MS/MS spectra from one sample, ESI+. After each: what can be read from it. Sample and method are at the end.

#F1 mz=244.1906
71.0498[1387] C4H7O+ (C9H19NO2 lost);74.0971[610];81.0705[561] C6H9+ (C7H17NO3 lost);95.0860[782] C7H11+ (C6H15NO3 lost);97.1017[698] C7H13+ (C6H13NO3 lost);105.0703[721] C8H9+ (C5H17NO3 lost);107.0858[1747] C8H11+ (C5H15NO3 lost);109.0652[524] C7H9O+ (C6H17NO2 lost);119.0857[2007] C9H11+ (C4H15NO3 lost);121.1013[641] C9H13+ (C4H13NO3 lost);125.0962[3376] C8H13O+ (C5H13NO2 lost);131.0856[540] C10H11+ (C3H15NO3 lost);133.1012[2664] C10H13+ (C3H13NO3 lost);143.1066[10000] C8H15O2+ (C5H11NO lost);144.1098[975];149.0960[621] C10H13O+ (C3H13NO2 lost);151.1116[1708] C10H15O+ (C3H11NO2 lost);169.0861[824];173.1324[1663] C13H17+ (H9NO3 lost);191.1429[2615] C13H19O+ (2 H2O + NH3 lost);209.1535[3472] C13H21O2+ (H2O + NH3 lost);210.1574[710]
Annotation?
Ion C13H26NO3+, likely [M+NH4]+ of C13H22O3; structure open. It comes off at 197 s.

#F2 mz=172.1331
58.0659[465];67.0549[5430] C5H7+ (C4H11NO2 lost);72.0814[797];81.0704[515] C6H9+ (C3H9NO2 lost);83.0860[527] C6H11+ (C3H7NO2 lost);86.0969[1215];95.0859[819] C7H11+ (C2H7NO2 lost);100.1124[8940];101.1158[875];109.1015[10000] C8H13+ (CH5NO2 lost);110.1048[840];113.1075[961];119.0857[860] C9H11+ (2 H2O + NH3 lost);122.0193[495];128.1435[1170];130.9664[1403];137.0961[551] C9H13O+ (H2O + NH3 lost);142.1464[2605];143.1498[499];148.9769[1193];150.0143[649];155.1065[1709] C9H15O2+ (NH3 lost)
Which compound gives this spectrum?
Composition C9H18NO2+; not identified further. It comes off at 198 s.

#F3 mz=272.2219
74.0971[10000] C4H12N+ (C11H18O3 lost);81.0706[815] C6H9+ (C9H21NO3 lost);83.0860[842] C6H11+ (C9H19NO3 lost);90.9772[1085];91.8877[867];99.0443[735] C5H7O2+ (C10H23NO lost);107.0860[762] C8H11+ (C7H19NO3 lost);121.1009[591] C9H13+ (C6H17NO3 lost);125.0963[812] C8H13O+ (C7H17NO2 lost);133.1013[1083] C10H13+ (C5H17NO3 lost);143.1066[948] C8H15O2+ (C7H15NO lost);151.1115[738];169.0862[778];173.9175[584];203.8860[592];209.1536[1172] C13H21O2+ (C2H9NO lost);237.1483[826]
Which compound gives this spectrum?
Composition C15H30NO3+; not identified further. It comes off at 208 s.

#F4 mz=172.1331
59.0499[446] C3H7O+ (C6H11NO lost);67.0549[5449] C5H7+ (C4H11NO2 lost);72.0814[759];81.0704[756] C6H9+ (C3H9NO2 lost);83.0861[733] C6H11+ (C3H7NO2 lost);86.0969[1263];95.0860[1001] C7H11+ (C2H7NO2 lost);100.1125[8477];101.1158[770];109.1015[10000] C8H13+ (CH5NO2 lost);110.1048[974];113.1075[714];119.0857[872] C9H11+ (2 H2O + NH3 lost);122.0193[522];128.1434[1176];130.9665[817];137.0961[550] C9H13O+ (H2O + NH3 lost);142.1464[2328];143.1495[529];148.9769[913];150.0141[604];155.1066[1853] C9H15O2+ (NH3 lost)
What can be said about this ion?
Composition C9H18NO2+; not identified further. It comes off at 211 s.

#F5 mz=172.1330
58.0659[607];59.0499[565] C3H7O+ (C6H11NO lost);67.0549[6167] C5H7+ (C4H11NO2 lost);72.0814[857];81.0705[534] C6H9+ (C3H9NO2 lost);86.0969[1566];95.0859[873] C7H11+ (C2H7NO2 lost);100.1124[9551];101.1158[807];109.1014[10000] C8H13+ (CH5NO2 lost);110.1048[1021];111.0808[481] C7H11O+ (C2H7NO lost);113.1075[912];119.0857[866] C9H11+ (2 H2O + NH3 lost);128.1434[1337];130.9664[891];137.0962[550] C9H13O+ (H2O + NH3 lost);142.1464[2642];143.1497[616];148.9769[773];150.0140[632];155.1065[1932] C9H15O2+ (NH3 lost)
Which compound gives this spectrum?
Composition C9H18NO2+; not identified further. It comes off at 224 s.

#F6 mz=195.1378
55.0550[1213] C4H7+ (C8H12O2 lost);67.0549[6074] C5H7+ (C7H12O2 lost);69.0705[2231] C5H9+ (C7H10O2 lost);79.0548[3779] C6H7+ (C6H12O2 lost);81.0704[10000] C6H9+ (C6H10O2 lost);83.0861[1853] C6H11+ (C6H8O2 lost);91.0547[2859] C7H7+ (C5H12O2 lost);93.0703[5811] C7H9+ (C5H10O2 lost);95.0859[3376] C7H11+ (C5H8O2 lost);97.0652[1334] C6H9O+ (C6H10O lost);107.0858[3250] C8H11+ (C4H8O2 lost);113.9639[1888];117.0700[1338] C9H9+ (C3H10O2 lost);121.1014[1475] C9H13+ (C3H6O2 lost);126.9721[1238];131.0854[1655] C10H11+ (C2H8O2 lost);133.1012[3181] C10H13+ (C2H6O2 lost);135.1168[3926] C10H15+ (C2H4O2 lost);149.1323[3103] C11H17+ (CH2O2 lost);149.9613[1484];159.1167[1689] C12H15+ (2 H2O lost);195.1379[2649] precursor
Annotation?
Composition C12H19O2+; not identified further. It comes off at 231 s.

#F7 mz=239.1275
57.0343[428] C3H5O+ (C10H14O3 lost);59.0499[7915] C3H7O+ (C10H12O3 lost);60.0532[310];105.0338[10000] C7H5O+ (C6H14O3 lost);106.0371[871];117.0911[371];163.0752[8711] C10H11O2+ (C3H8O2 lost);164.0786[1127]
What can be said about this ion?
Ion C13H19O4+, likely [M+H]+ of C13H18O4; structure open. Likely class: Benzene and substituted derivatives. It comes off at 234 s.
Structure candidates for C13H18O4 [M+H]+, most likely first: 1-(1-hydroxypropan-2-yloxy)propan-2-yl benzoate, CC(CO)OCC(C)OC(=O)c1ccccc1: 0.05 | 3-(3-hydroxypropoxy)propyl benzoate, O=C(OCCCOCCCO)c1ccccc1: 0.04 | 1-(2-hydroxypropoxy)propan-2-yl benzoate, CC(O)COCC(C)OC(=O)c1ccccc1: 0.03 | something else: 0.88

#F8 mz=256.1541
59.0499[5347] C3H7O+ (C10H15NO3 lost);81.0705[378];105.0338[5107] C7H5O+ (C6H17NO3 lost);106.0372[420];117.0913[800] C6H13O2+ (C7H9NO2 lost);163.0752[10000] C10H11O2+ (C3H11NO2 lost);164.0786[1259]
Which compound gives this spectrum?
Ion C13H22NO4+, likely [M+NH4]+ of C13H18O4; structure open. It comes off at 235 s.
Structure candidates for C13H18O4 [M+NH4]+, most likely first: 1-(2-hydroxypropoxy)propan-2-yl benzoate, CC(O)COCC(C)OC(=O)c1ccccc1: 0.13 | 1-(1-hydroxypropan-2-yloxy)propan-2-yl benzoate, CC(CO)OCC(C)OC(=O)c1ccccc1: 0.10 | 2-(2-hydroxypropoxy)propyl benzoate, CC(O)COC(C)COC(=O)c1ccccc1: 0.04 | 2-(1-hydroxypropan-2-yloxy)propyl benzoate, CC(CO)OC(C)COC(=O)c1ccccc1: 0.03 | something else: 0.70

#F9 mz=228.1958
55.0550[2073] C4H7+ (C9H19NO2 lost);67.0549[3037] C5H7+ (C8H19NO2 lost);69.0705[2319] C5H9+ (C8H17NO2 lost);81.0705[4312] C6H9+ (C7H17NO2 lost);83.0861[4106] C6H11+ (C7H15NO2 lost);91.0549[771] C7H7+ (C6H19NO2 lost);93.0704[1203] C7H9+ (C6H17NO2 lost);95.0860[10000] C7H11+ (C6H15NO2 lost);97.1016[2283] C7H13+ (C6H13NO2 lost);99.0810[814] C6H11O+ (C7H15NO lost);107.0860[782] C8H11+ (C5H15NO2 lost);109.1015[5474] C8H13+ (C5H13NO2 lost);111.0808[695] C7H11O+ (C6H15NO lost);119.0857[1438] C9H11+ (C4H15NO2 lost);133.1013[1871] C10H13+ (C3H13NO2 lost);147.1170[1237] C11H15+ (C2H11NO2 lost);149.0596[2279];151.1483[858] C11H19+ (C2H7NO2 lost);175.1481[4736] C13H19+ (2 H2O + NH3 lost);176.1518[958];193.1584[2112] C13H21O+ (H2O + NH3 lost);228.1961[1125] precursor
Identity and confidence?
Composition C13H26NO2+; not identified further. Likely class: Fatty Acyls. It comes off at 241 s.

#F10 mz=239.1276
57.0707[1093] C4H9+ (C9H10O4 lost);59.0499[4919] C3H7O+ (C10H12O3 lost);60.0452[506];69.0706[1218] C5H9+ (C8H10O4 lost);81.0704[601] C6H9+ (C7H10O4 lost);83.0861[679] C6H11+ (C7H8O4 lost);85.0654[708] C5H9O+ (C8H10O3 lost);93.0703[500] C7H9+ (C6H10O4 lost);95.0859[939] C7H11+ (C6H8O4 lost);97.0652[1220] C6H9O+ (C7H10O3 lost);97.1016[535] C7H13+ (C6H6O4 lost);100.1124[786];105.0339[10000] C7H5O+ (C6H14O3 lost);106.0372[990];109.1016[587] C8H13+ (C5H6O4 lost);121.1014[814] C9H13+ (C4H6O4 lost);127.0755[470] C7H11O2+ (C6H8O2 lost);163.0753[9346] C10H11O2+ (C3H8O2 lost);164.0789[951];187.1482[476];198.2216[706];223.1693[1088]
Annotation?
Ion C13H19O4+, likely [M+H]+ of C13H18O4; structure open. It comes off at 246 s.
Structure candidates for C13H18O4 [M+H]+, most likely first: 2-[2-(2-methoxyethoxy)ethoxy]-1-phenylethanone, COCCOCCOCC(=O)c1ccccc1: 0.14 | 1-(2-hydroxypropoxy)propan-2-yl benzoate, CC(O)COCC(C)OC(=O)c1ccccc1: 0.09 | something else: 0.77

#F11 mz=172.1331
58.0659[682];67.0549[4941] C5H7+ (C4H11NO2 lost);72.0814[809];83.0860[732] C6H11+ (C3H7NO2 lost);86.0969[1742];95.0859[570] C7H11+ (C2H7NO2 lost);100.1125[10000];101.1158[916];109.1015[9648] C8H13+ (CH5NO2 lost);110.1048[964];113.1075[483];119.0858[648] C9H11+ (2 H2O + NH3 lost);122.0195[578];128.1435[1515];130.9666[561];137.0961[496] C9H13O+ (H2O + NH3 lost);142.1465[1827];143.1496[492];148.9770[623];149.9404[446];150.0141[773];155.1066[1547] C9H15O2+ (NH3 lost)
What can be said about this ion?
Composition C9H18NO2+; not identified further. It comes off at 255 s.

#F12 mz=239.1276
57.0707[404] C4H9+ (C9H10O4 lost);59.0499[5649] C3H7O+ (C10H12O3 lost);60.0452[408];69.0707[541] C5H9+ (C8H10O4 lost);81.0706[845] C6H9+ (C7H10O4 lost);83.0862[1327] C6H11+ (C7H8O4 lost);90.9772[668];91.8879[606];95.0862[890] C7H11+ (C6H8O4 lost);97.1018[497] C7H13+ (C6H6O4 lost);100.1125[1738];105.0339[10000] C7H5O+ (C6H14O3 lost);106.0374[906];107.0861[424] C8H11+ (C5H8O4 lost);109.1016[997] C8H13+ (C5H6O4 lost);121.1015[708] C9H13+ (C4H6O4 lost);123.0808[855] C8H11O+ (C5H8O3 lost);137.0961[405] C9H13O+ (C4H6O3 lost);163.0753[7446] C10H11O2+ (C3H8O2 lost);164.0788[758];167.1547[955];198.2222[573]
Best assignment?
Ion C13H19O4+, likely [M+H]+ of C13H18O4; structure open. It comes off at 258 s.
Structure candidates for C13H18O4 [M+H]+, most likely first: 2-[2-(2-methoxyethoxy)ethoxy]-1-phenylethanone, COCCOCCOCC(=O)c1ccccc1: 0.14 | 1-(2-hydroxypropoxy)propan-2-yl benzoate, CC(O)COCC(C)OC(=O)c1ccccc1: 0.09 | something else: 0.77

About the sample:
Sample origin: Homo sapiens
Mass spectrometer: Q Exactive
Study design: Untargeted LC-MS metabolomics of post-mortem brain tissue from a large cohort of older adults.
Material: brain tissue
Dataset: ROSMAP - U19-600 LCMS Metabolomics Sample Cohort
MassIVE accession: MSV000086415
